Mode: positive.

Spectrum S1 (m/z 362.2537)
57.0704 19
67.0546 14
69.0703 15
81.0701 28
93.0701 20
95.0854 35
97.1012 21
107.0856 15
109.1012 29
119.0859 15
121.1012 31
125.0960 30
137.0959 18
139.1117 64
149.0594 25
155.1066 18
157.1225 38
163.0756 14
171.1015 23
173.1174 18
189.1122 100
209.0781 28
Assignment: Ion C18H36NO6+, likely [M+NH4]+ of C18H32O6; structure open. Confidence 0.92. It comes off at 3.7 min.
Peaks:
- 189.1122 = C9H17O4+
- 173.1174 = C9H17O3+
- 171.1015 = C9H15O3+
- 163.0756 = C10H11O2+
- 157.1225 = C9H17O2+
- 155.1066 = C9H15O2+
- 149.0594 = C9H9O2+
- 139.1117 = C9H15O+
- 137.0959 = C9H13O+
- 125.0960 = C8H13O+
- 121.1012 = C9H13+
- 119.0859 = C9H11+
- 109.1012 = C8H13+
- 107.0856 = C8H11+
- 97.1012 = C7H13+
- 95.0854 = C7H11+
- 93.0701 = C7H9+
- 81.0701 = C6H9+
- 69.0703 = C5H9+
- 67.0546 = C5H7+
- 57.0704 = C4H9+

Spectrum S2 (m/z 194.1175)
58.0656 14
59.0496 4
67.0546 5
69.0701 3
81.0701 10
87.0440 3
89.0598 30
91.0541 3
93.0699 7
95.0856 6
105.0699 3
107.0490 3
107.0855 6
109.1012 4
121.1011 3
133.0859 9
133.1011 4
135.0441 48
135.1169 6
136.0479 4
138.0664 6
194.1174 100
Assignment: Composition C11H16NO2+; not identified further. Confidence 1.00. It comes off at 3.7 min.
Chance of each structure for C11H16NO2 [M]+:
- (4-carboxyphenyl)methyl-trimethylazanium, C[N+](C)(C)Cc1ccc(C(=O)O)cc1: 0.15
- other: 0.85
Peaks:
- 194.1174 = C11H16NO2+ (precursor)
- 138.0664 = C8H10O2+•
- 135.1169 = C10H15+
- 135.0441 = C8H7O2+
- 133.1011 = C10H13+
- 121.1011 = C9H13+
- 109.1012 = C8H13+
- 107.0855 = C8H11+
- 107.0490 = C7H7O+
- 105.0699 = C8H9+
- 95.0856 = C7H11+
- 93.0699 = C7H9+
- 91.0541 = C7H7+
- 87.0440 = C4H7O2+
- 81.0701 = C6H9+
- 69.0701 = C5H9+
- 67.0546 = C5H7+
- 59.0496 = C3H7O+
- 58.0656 = C3H8N+

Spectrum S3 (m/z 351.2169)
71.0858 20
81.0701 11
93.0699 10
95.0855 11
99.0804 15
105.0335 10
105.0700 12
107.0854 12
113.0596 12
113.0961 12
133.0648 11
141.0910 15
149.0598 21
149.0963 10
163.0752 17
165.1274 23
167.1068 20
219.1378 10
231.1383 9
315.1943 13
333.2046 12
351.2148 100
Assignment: Best ion formula, uncertain: C20H31O5+. Confidence 0.79. It comes off at 3.7 min.
Peaks:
- 351.2148 = C20H31O5+ (precursor)
- 333.2046 = C20H29O4+
- 315.1943 = C20H27O3+
- 231.1383 = C15H19O2+
- 219.1378 = C14H19O2+
- 167.1068 = C10H15O2+
- 165.1274 = C11H17O+
- 163.0752 = C10H11O2+
- 149.0963 = C10H13O+
- 149.0598 = C9H9O2+
- 141.0910 = C8H13O2+
- 133.0648 = C9H9O+
- 113.0961 = C7H13O+
- 113.0596 = C6H9O2+
- 107.0854 = C8H11+
- 105.0700 = C8H9+
- 105.0335 = C7H5O+
- 99.0804 = C6H11O+
- 95.0855 = C7H11+
- 93.0699 = C7H9+
- 81.0701 = C6H9+
- 71.0858 = C5H11+

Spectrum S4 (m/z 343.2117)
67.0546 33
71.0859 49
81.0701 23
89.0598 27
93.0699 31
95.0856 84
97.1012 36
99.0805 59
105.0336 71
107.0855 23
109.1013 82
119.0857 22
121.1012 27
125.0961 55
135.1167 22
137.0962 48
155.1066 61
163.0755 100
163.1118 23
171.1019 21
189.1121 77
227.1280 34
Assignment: Composition C18H31O6+; not identified further. Confidence 0.96. It comes off at 3.7 min.
Peaks:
- 227.1280 = C12H19O4+
- 189.1121 = C9H17O4+
- 171.1019 = C9H15O3+
- 163.1118 = C11H15O+
- 163.0755 = C10H11O2+
- 155.1066 = C9H15O2+
- 137.0962 = C9H13O+
- 135.1167 = C10H15+
- 125.0961 = C8H13O+
- 121.1012 = C9H13+
- 119.0857 = C9H11+
- 109.1013 = C8H13+
- 107.0855 = C8H11+
- 105.0336 = C7H5O+
- 99.0805 = C6H11O+
- 97.1012 = C7H13+
- 95.0856 = C7H11+
- 93.0699 = C7H9+
- 89.0598 = C4H9O2+
- 81.0701 = C6H9+
- 71.0859 = C5H11+
- 67.0546 = C5H7+

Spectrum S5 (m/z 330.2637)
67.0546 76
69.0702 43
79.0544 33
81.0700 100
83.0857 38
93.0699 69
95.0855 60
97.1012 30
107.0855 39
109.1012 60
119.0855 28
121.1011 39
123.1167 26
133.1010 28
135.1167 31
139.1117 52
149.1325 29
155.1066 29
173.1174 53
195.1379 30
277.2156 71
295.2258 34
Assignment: Ion C18H36NO4+, likely [M+NH4]+ of C18H32O4; structure open. Confidence 0.99. It comes off at 3.7 min.
Peaks:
- 295.2258 = C18H31O3+
- 277.2156 = C18H29O2+
- 173.1174 = C9H17O3+
- 155.1066 = C9H15O2+
- 149.1325 = C11H17+
- 139.1117 = C9H15O+
- 135.1167 = C10H15+
- 133.1010 = C10H13+
- 123.1167 = C9H15+
- 121.1011 = C9H13+
- 119.0855 = C9H11+
- 109.1012 = C8H13+
- 107.0855 = C8H11+
- 97.1012 = C7H13+
- 95.0855 = C7H11+
- 93.0699 = C7H9+
- 83.0857 = C6H11+
- 81.0700 = C6H9+
- 79.0544 = C6H7+
- 69.0702 = C5H9+
- 67.0546 = C5H7+

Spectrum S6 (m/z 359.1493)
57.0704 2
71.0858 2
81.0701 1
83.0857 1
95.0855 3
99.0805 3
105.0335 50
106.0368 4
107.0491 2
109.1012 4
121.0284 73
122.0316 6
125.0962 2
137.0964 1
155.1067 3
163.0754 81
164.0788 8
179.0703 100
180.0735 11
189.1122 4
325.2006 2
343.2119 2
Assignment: Ion C20H23O6+, likely [M+H]+ of C20H22O6; structure open. Class: Benzene and substituted derivatives. Confidence 0.99. It comes off at 3.7 min.
Peaks:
- 179.0703 = C10H11O3+
- 163.0754 = C10H11O2+
- 121.0284 = C7H5O2+
- 105.0335 = C7H5O+

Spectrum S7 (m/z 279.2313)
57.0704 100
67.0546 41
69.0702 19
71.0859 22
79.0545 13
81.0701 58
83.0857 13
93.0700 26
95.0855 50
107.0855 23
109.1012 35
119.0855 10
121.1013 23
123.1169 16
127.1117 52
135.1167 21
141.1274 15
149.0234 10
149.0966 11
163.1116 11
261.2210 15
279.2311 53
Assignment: Composition C18H31O2+; not identified further. Confidence 1.00. It comes off at 3.7 min.
Peaks:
- 279.2311 = C18H31O2+ (precursor)
- 261.2210 = C18H29O+
- 163.1116 = C11H15O+
- 149.0966 = C10H13O+
- 141.1274 = C9H17O+
- 135.1167 = C10H15+
- 127.1117 = C8H15O+
- 123.1169 = C9H15+
- 121.1013 = C9H13+
- 119.0855 = C9H11+
- 109.1012 = C8H13+
- 107.0855 = C8H11+
- 95.0855 = C7H11+
- 93.0700 = C7H9+
- 83.0857 = C6H11+
- 81.0701 = C6H9+
- 79.0545 = C6H7+
- 71.0859 = C5H11+
- 69.0702 = C5H9+
- 67.0546 = C5H7+
- 57.0704 = C4H9+

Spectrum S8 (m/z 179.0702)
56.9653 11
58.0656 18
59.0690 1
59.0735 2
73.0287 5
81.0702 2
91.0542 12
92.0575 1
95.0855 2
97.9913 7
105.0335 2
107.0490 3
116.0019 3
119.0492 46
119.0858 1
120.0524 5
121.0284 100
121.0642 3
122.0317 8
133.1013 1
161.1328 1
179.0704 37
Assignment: Composition C10H11O3+; not identified further. Confidence 1.00. It comes off at 3.7 min.
Peaks:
- 179.0704 = C10H11O3+ (precursor)
- 121.0284 = C7H5O2+
- 119.0492 = C8H7O+
- 91.0542 = C7H7+
- 73.0287 = C3H5O2+

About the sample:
Source: Homo sapiens
Mass spectrometer: Q Exactive
Study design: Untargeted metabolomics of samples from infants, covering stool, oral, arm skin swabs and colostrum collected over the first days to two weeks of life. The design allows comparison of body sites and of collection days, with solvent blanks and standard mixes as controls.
Time: day 5
Material: feces
Method: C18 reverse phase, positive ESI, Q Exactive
Extract: ethanol-water (9:1)
Accession: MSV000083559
